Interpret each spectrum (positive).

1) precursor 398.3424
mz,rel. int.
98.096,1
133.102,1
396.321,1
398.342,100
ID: Composition C27H44NO+; not identified further. Class: Steroids and steroid derivatives. Confidence 0.97. Eluted at 4.9 min.
Peak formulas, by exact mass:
  98.096: C6H12N+
  133.102: C10H13+
  398.342: C27H44NO+ precursor
Chance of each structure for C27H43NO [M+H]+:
  Veralinine, CC1CCC(C(C)C2(C)CCC3C2=CCC2C3CC=C3CC(O)CCC32C)NC1: 12%
  CC1CC2CC(C=CC3CCNCC3)CCC2(C)C2CCC3(C)C(=O)CCC3C12: 6%
  CC1CCC2(C)C(=CCC3C4CCC5(CC6NCCCC6O5)C(C)C4C(C)C32)C1: 5%
  other: 77%

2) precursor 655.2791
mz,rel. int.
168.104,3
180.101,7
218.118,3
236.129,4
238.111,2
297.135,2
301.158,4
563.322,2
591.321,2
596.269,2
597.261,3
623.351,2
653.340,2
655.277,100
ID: No annotation. Eluted at 5.0 min.

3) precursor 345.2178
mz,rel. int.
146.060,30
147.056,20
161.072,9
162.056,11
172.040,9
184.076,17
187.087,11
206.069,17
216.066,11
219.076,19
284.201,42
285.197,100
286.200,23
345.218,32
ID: Ion C20H29N2O3+, likely [M+H]+ of C20H28N2O3; structure open. Confidence 0.85. Eluted at 5.2 min.
Peak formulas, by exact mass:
  146.060: C9H8NO+
  147.056: C8H7N2O+
  161.072: C9H9N2O+
  162.056: C9H8NO2+
  172.040: C10H6NO2+
  184.076: C12H10NO+
  187.087: C11H11N2O+
  206.069: C10H10N2O3+•
  216.066: C12H10NO3+
  219.076: C11H11N2O3+
  284.201: C19H26NO+ loss of CH3NO2
  285.197: C18H25N2O+ loss of C2H4O2
  345.218: C20H29N2O3+ precursor

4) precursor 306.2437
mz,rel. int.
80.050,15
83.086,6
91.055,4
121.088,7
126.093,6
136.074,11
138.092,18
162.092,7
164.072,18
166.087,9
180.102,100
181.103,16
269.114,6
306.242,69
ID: Composition C19H32NO2+; not identified further. Confidence 0.99. Eluted at 4.6 min.
Peak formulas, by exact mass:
  80.050: C5H6N+
  83.086: C6H11+
  91.055: C7H7+
  138.092: C8H12NO+
  162.092: C10H12NO+
  164.072: C9H10NO2+
  166.087: C9H12NO2+
  180.102: C10H14NO2+
  306.242: C19H32NO2+ precursor

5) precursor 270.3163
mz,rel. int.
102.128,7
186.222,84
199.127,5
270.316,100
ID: Composition C18H40N+; not identified further. Class: Organonitrogen compounds. Confidence 0.99. Eluted at 5.7 min.
Peak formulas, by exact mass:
  102.128: C6H16N+
  186.222: C12H28N+ loss of C6H12
  270.316: C18H40N+ precursor

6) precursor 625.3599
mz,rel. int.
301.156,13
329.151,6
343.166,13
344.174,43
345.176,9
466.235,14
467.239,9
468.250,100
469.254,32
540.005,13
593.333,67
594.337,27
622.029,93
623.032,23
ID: Ion C34H49N4O7+, likely [M+H]+ of C34H48N4O7; structure open. Class: Tetrapyrroles and derivatives. Confidence 0.94. Eluted at 4.1 min.
Peak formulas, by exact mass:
  301.156: C17H21N2O3+
  329.151: C18H21N2O4+
  343.166: C19H23N2O4+
  344.174: C19H24N2O4+•
  466.235: C26H32N3O5+
  468.250: C26H34N3O5+
  593.333: C33H45N4O6+ loss of CH4O

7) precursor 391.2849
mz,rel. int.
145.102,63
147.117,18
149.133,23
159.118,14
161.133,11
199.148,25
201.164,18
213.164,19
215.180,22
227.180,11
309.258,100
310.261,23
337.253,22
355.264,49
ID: Neutral formula C24H38O4 ([M+H]+); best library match 12-Ketolithocholic acid, SMILES CC(CCC(=O)O)C1CCC2C3CCC4CC(O)CCC4(C)C3CC(=O)C12C. Class: Lipids and lipid-like molecules > Steroids and steroid derivatives. Eluted at 5.5 min.
Peak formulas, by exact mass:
  145.102: C11H13+
  147.117: C11H15+
  149.133: C11H17+
  159.118: C12H15+
  161.133: C12H17+
  199.148: C15H19+
  201.164: C15H21+
  213.164: C16H21+
  215.180: C16H23+
  227.180: C17H23+
  309.258: C23H33+ loss of CH6O4
  337.253: C24H33O+ loss of 3 H2O
  355.264: C24H35O2+ loss of 2 H2O

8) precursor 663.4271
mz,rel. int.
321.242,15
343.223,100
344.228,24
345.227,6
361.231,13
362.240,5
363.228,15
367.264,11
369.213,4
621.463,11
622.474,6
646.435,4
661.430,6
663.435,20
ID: No confident match or formula. Eluted at 7.0 min.

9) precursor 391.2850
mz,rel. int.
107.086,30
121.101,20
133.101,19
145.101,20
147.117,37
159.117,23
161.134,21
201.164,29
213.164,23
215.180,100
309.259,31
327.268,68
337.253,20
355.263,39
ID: Putatively 12-Ketolithocholic acid (C24H38O4, [M+H]+): CC(CCC(=O)O)C1CCC2C3CCC4CC(O)CCC4(C)C3CC(=O)C12C. Class: Steroids and steroid derivatives. Eluted at 5.3 min.
Peak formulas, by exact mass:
  107.086: C8H11+
  121.101: C9H13+
  133.101: C10H13+
  145.101: C11H13+
  147.117: C11H15+
  159.117: C12H15+
  161.134: C12H17+
  201.164: C15H21+
  213.164: C16H21+
  215.180: C16H23+
  309.259: C23H33+ loss of CH6O4
  327.268: C23H35O+ loss of CH2O2 + H2O
  337.253: C24H33O+ loss of 3 H2O
  355.263: C24H35O2+ loss of 2 H2O

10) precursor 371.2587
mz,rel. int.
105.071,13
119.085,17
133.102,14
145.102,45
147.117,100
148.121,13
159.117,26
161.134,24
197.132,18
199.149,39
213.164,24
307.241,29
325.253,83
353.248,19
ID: Composition C24H35O3+; not identified further. Class: Steroids and steroid derivatives. Confidence 1.00. Eluted at 5.6 min.
Peak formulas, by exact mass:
  105.071: C8H9+
  119.085: C9H11+
  133.102: C10H13+
  147.117: C11H15+
  159.117: C12H15+
  199.149: C15H19+
  213.164: C16H21+
  325.253: C23H33O+ loss of CH2O2
  353.248: C24H33O2+ loss of H2O

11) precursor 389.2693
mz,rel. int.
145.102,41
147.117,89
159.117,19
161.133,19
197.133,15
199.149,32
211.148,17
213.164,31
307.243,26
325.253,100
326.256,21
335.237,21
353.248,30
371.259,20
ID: Composition C24H37O4+; not identified further. Class: Steroids and steroid derivatives. Confidence 1.00. Eluted at 5.6 min.
Peak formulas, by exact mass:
  145.102: C11H13+
  147.117: C11H15+
  159.117: C12H15+
  161.133: C12H17+
  197.133: C15H17+
  199.149: C15H19+
  211.148: C16H19+
  213.164: C16H21+
  307.243: C23H31+ loss of CH6O4
  325.253: C23H33O+ loss of CH2O2 + H2O
  335.237: C24H31O+ loss of 3 H2O
  353.248: C24H33O2+ loss of 2 H2O
  371.259: C24H35O3+ loss of H2O

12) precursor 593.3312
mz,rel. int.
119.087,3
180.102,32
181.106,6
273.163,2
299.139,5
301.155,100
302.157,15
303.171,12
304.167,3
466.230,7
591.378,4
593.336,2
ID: Ion C33H45N4O6+, likely [M+H]+ of C33H44N4O6; structure open. Class: Tetrapyrroles and derivatives. Confidence 0.97. Eluted at 6.5 min.
Peak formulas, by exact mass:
  180.102: C10H14NO2+
  299.139: C17H19N2O3+
  301.155: C17H21N2O3+
  303.171: C17H23N2O3+
  593.336: C33H45N4O6+ precursor
Chance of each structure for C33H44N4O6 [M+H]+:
  Urobilinogen, CCC1=C(C)C(Cc2[nH]c(Cc3[nH]c(CC4NC(=O)C(C)=C4CC)c(C)c3CCC(=O)O)c(CCC(=O)O)c2C)NC1=O: 45%
  other: 55%

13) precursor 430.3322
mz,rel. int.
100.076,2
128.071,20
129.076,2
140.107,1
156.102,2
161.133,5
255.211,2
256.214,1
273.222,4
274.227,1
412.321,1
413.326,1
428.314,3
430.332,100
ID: Composition C27H44NO3+; not identified further. Class: Steroids and steroid derivatives. Confidence 1.00. Eluted at 4.2 min.
Peak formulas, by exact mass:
  100.076: C5H10NO+
  128.071: C6H10NO2+
  140.107: C8H14NO+
  156.102: C8H14NO2+
  161.133: C12H17+
  255.211: C19H27+
  273.222: C19H29O+
  412.321: C27H42NO2+ loss of H2O
  430.332: C27H44NO3+ precursor

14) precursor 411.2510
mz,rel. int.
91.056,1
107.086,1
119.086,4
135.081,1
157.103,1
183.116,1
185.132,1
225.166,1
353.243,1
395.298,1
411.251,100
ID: Ion C24H36NaO4+, likely [M+Na]+ of C24H36O4; structure open. Class: Steroids and steroid derivatives. Confidence 0.93. Eluted at 5.6 min.
Peak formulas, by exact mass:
  107.086: C8H11+
  119.086: C9H11+
  135.081: C9H11O+
  185.132: C14H17+
  411.251: C24H36NaO4+ precursor
Chance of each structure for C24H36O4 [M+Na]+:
  3,12-Diketocholanic acid, CC(CCC(=O)O)C1CCC2C3CCC4CC(=O)CCC4(C)C3CC(=O)C12C: 45%
  7alpha-hydroxy-3-oxochol-4-en-24-oate, CC(CCC(=O)O)C1CCC2C3C(O)CC4=CC(=O)CCC4(C)C3CCC12C: 23%
  3,6-Diketocholanic acid, CC(CCC(=O)O)C1CCC2C3CC(=O)C4CC(=O)CCC4(C)C3CCC12C: 8%
  other: 24%

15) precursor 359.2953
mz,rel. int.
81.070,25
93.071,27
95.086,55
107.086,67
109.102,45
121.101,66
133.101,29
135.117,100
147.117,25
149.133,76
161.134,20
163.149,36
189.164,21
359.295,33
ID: Composition C24H39O2+; not identified further. Class: Steroids and steroid derivatives. Confidence 1.00. Eluted at 6.7 min.
Peak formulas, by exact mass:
  81.070: C6H9+
  93.071: C7H9+
  95.086: C7H11+
  107.086: C8H11+
  109.102: C8H13+
  121.101: C9H13+
  133.101: C10H13+
  135.117: C10H15+
  147.117: C11H15+
  149.133: C11H17+
  161.134: C12H17+
  163.149: C12H19+
  189.164: C14H21+
  359.295: C24H39O2+ precursor

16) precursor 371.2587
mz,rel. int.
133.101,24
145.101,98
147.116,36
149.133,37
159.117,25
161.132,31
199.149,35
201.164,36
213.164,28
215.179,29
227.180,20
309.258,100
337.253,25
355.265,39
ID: Composition C24H35O3+; not identified further. Class: Steroids and steroid derivatives. Confidence 0.98. Eluted at 5.5 min.
Peak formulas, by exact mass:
  133.101: C10H13+
  145.101: C11H13+
  147.116: C11H15+
  149.133: C11H17+
  159.117: C12H15+
  161.132: C12H17+
  199.149: C15H19+
  201.164: C15H21+
  213.164: C16H21+
  215.179: C16H23+
  227.180: C17H23+
  309.258: C23H33+ loss of CH2O3

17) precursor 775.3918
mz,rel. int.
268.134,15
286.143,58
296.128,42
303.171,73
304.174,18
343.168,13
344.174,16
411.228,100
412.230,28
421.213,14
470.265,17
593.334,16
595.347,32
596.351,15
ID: Unassigned. Eluted at 4.4 min.

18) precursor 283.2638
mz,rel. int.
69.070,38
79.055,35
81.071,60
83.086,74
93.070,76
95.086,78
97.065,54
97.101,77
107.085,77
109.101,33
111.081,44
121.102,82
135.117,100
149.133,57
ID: Composition C18H35O2+; not identified further. Class: Fatty Acyls. Confidence 1.00. Eluted at 6.9 min.
Peak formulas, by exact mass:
  69.070: C5H9+
  79.055: C6H7+
  81.071: C6H9+
  83.086: C6H11+
  93.070: C7H9+
  95.086: C7H11+
  97.065: C6H9O+
  97.101: C7H13+
  107.085: C8H11+
  109.101: C8H13+
  111.081: C7H11O+
  121.102: C9H13+
  135.117: C10H15+
  149.133: C11H17+

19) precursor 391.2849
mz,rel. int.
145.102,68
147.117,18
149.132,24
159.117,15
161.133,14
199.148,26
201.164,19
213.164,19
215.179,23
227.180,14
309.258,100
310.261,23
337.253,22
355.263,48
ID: [M+H]+ of 12-Ketolithocholic acid (C24H38O4); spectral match. CC(CCC(=O)O)C1CCC2C3CCC4CC(O)CCC4(C)C3CC(=O)C12C. Compound class: Lipids and lipid-like molecules > Steroids and steroid derivatives. Eluted at 5.5 min.
Peak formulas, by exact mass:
  145.102: C11H13+
  147.117: C11H15+
  149.132: C11H17+
  159.117: C12H15+
  161.133: C12H17+
  199.148: C15H19+
  201.164: C15H21+
  213.164: C16H21+
  215.179: C16H23+
  227.180: C17H23+
  309.258: C23H33+ loss of CH6O4
  337.253: C24H33O+ loss of 3 H2O
  355.263: C24H35O2+ loss of 2 H2O

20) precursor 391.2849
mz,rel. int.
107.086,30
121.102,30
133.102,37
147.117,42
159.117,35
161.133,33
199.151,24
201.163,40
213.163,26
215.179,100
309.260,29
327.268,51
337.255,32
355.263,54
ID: Putatively 12-Ketolithocholic acid (C24H38O4, [M+H]+): CC(CCC(=O)O)C1CCC2C3CCC4CC(O)CCC4(C)C3CC(=O)C12C. (Steroids and steroid derivatives). Eluted at 5.3 min.
Peak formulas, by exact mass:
  107.086: C8H11+
  121.102: C9H13+
  133.102: C10H13+
  147.117: C11H15+
  159.117: C12H15+
  161.133: C12H17+
  201.163: C15H21+
  215.179: C16H23+
  355.263: C24H35O2+ loss of 2 H2O

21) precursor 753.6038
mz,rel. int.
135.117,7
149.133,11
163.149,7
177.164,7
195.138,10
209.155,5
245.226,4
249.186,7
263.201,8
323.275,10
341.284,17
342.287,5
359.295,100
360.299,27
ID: Composition C48H81O6+; not identified further. Class: Steroids and steroid derivatives. Confidence 1.00. Eluted at 6.7 min.
Peak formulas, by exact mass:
  135.117: C10H15+
  149.133: C11H17+
  163.149: C12H19+
  177.164: C13H21+
  195.138: C12H19O2+
  209.155: C13H21O2+
  245.226: C18H29+
  249.186: C16H25O2+
  263.201: C17H27O2+
  323.275: C24H35+
  341.284: C24H37O+
  359.295: C24H39O2+

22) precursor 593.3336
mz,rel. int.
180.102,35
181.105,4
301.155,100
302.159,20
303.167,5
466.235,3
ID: Composition C33H45N4O6+; not identified further. Class: Tetrapyrroles and derivatives. Confidence 1.00. Eluted at 6.4 min.
Peak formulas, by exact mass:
  180.102: C10H14NO2+
  301.155: C17H21N2O3+
  303.167: C12H23N4O5+

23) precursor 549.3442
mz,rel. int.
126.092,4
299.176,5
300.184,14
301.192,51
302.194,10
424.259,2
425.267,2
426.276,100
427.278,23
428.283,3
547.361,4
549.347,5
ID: Ion C32H45N4O4+, likely [M+H]+ of C32H44N4O4; structure open. Class: Tetrapyrroles and derivatives. Confidence 0.93. Eluted at 4.5 min.
Peak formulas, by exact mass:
  299.176: C18H23N2O2+
  300.184: C18H24N2O2+•
  301.192: C18H25N2O2+
  426.276: C25H36N3O3+
  549.347: C32H45N4O4+ precursor

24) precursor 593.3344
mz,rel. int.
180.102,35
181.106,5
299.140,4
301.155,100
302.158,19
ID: Composition C33H45N4O6+; not identified further. Class: Tetrapyrroles and derivatives. Confidence 1.00. Eluted at 6.4 min.
Peak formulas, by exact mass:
  180.102: C10H14NO2+
  299.140: C17H19N2O3+
  301.155: C17H21N2O3+

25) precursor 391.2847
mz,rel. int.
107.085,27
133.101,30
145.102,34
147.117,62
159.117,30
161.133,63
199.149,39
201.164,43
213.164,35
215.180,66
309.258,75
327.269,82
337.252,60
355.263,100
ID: [M+H]+, C24H38O4, CC(CCC(=O)O)C1CCC2C3CCC4CC(O)CCC4(C)C3CC(=O)C12C, 12-Ketolithocholic acid [level 2]. Class: Lipids and lipid-like molecules / Steroids and steroid derivatives. Eluted at 5.3 min.
Peak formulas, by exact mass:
  107.085: C8H11+
  133.101: C10H13+
  145.102: C11H13+
  147.117: C11H15+
  159.117: C12H15+
  161.133: C12H17+
  199.149: C15H19+
  201.164: C15H21+
  213.164: C16H21+
  215.180: C16H23+
  309.258: C23H33+ loss of CH6O4
  327.269: C23H35O+ loss of CH2O2 + H2O
  337.252: C24H33O+ loss of 3 H2O
  355.263: C24H35O2+ loss of 2 H2O

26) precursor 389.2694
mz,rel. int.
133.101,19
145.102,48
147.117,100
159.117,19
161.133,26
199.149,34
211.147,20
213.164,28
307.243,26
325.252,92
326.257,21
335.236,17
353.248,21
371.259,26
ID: Composition C24H37O4+; not identified further. Class: Steroids and steroid derivatives. Confidence 1.00. Eluted at 5.6 min.
Peak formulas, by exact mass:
  133.101: C10H13+
  145.102: C11H13+
  147.117: C11H15+
  159.117: C12H15+
  161.133: C12H17+
  199.149: C15H19+
  213.164: C16H21+
  307.243: C23H31+ loss of CH6O4
  325.252: C23H33O+ loss of CH2O2 + H2O
  353.248: C24H33O2+ loss of 2 H2O
  371.259: C24H35O3+ loss of H2O

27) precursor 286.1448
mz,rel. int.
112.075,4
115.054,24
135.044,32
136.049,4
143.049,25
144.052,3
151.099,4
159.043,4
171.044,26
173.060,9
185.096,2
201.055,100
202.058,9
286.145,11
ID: Level 2: Piperine | C17H19NO3 | [M+H]+ | O=C(C=CC=Cc1ccc2c(c1)OCO2)N1CCCCC1. Belongs to Alkaloids and derivatives. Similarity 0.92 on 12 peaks. Eluted at 5.4 min.
Peak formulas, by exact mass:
  115.054: C9H7+
  135.044: C8H7O2+
  143.049: C10H7O+
  171.044: C11H7O2+
  173.060: C11H9O2+
  185.096: C13H13O+
  201.055: C12H9O3+ loss of C5H11N
  286.145: C17H20NO3+ precursor

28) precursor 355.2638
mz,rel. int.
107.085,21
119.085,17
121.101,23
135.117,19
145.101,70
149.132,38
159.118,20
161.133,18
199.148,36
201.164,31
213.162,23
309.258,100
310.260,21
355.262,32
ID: Composition C24H35O2+; not identified further. Class: Steroids and steroid derivatives. May be an in-source fragment. Confidence 1.00. Eluted at 5.5 min.
Peak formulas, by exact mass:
  107.085: C8H11+
  119.085: C9H11+
  121.101: C9H13+
  135.117: C10H15+
  145.101: C11H13+
  149.132: C11H17+
  159.118: C12H15+
  161.133: C12H17+
  199.148: C15H19+
  201.164: C15H21+
  309.258: C23H33+ loss of CH2O2
  355.262: C24H35O2+ precursor

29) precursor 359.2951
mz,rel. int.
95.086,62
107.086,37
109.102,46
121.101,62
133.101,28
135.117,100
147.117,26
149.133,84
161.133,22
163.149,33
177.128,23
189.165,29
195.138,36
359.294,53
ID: Composition C24H39O2+; not identified further. Class: Steroids and steroid derivatives. Confidence 1.00. Eluted at 6.6 min.
Peak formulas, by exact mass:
  95.086: C7H11+
  107.086: C8H11+
  109.102: C8H13+
  121.101: C9H13+
  133.101: C10H13+
  135.117: C10H15+
  147.117: C11H15+
  149.133: C11H17+
  161.133: C12H17+
  163.149: C12H19+
  177.128: C12H17O+
  195.138: C12H19O2+
  359.294: C24H39O2+ precursor

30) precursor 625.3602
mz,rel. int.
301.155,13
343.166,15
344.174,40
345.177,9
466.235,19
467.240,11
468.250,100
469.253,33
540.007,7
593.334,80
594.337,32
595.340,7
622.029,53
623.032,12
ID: Ion C34H49N4O7+, likely [M+H]+ of C34H48N4O7; structure open. Class: Tetrapyrroles and derivatives. Confidence 0.94. Eluted at 4.0 min.
Peak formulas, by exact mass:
  301.155: C17H21N2O3+
  343.166: C19H23N2O4+
  344.174: C19H24N2O4+•
  466.235: C26H32N3O5+
  468.250: C26H34N3O5+
  593.334: C33H45N4O6+ loss of CH4O

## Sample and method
Source: Homo sapiens
MS platform: maXis
Preparation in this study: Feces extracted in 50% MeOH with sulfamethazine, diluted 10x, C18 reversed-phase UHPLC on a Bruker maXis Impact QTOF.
Study design: Fecal samples from people with HIV who use opioids and methamphetamine were profiled by untargeted metabolomics. Each sample was run with and without a buffer, alongside blanks and standard mixes. The design mainly compares the two preparations.
Extract: 50% methanol
Method: C18 RP-UHPLC, Bruker maXis Impact
Clinical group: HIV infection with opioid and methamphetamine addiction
Treatment: no buffer
Material: feces
Title: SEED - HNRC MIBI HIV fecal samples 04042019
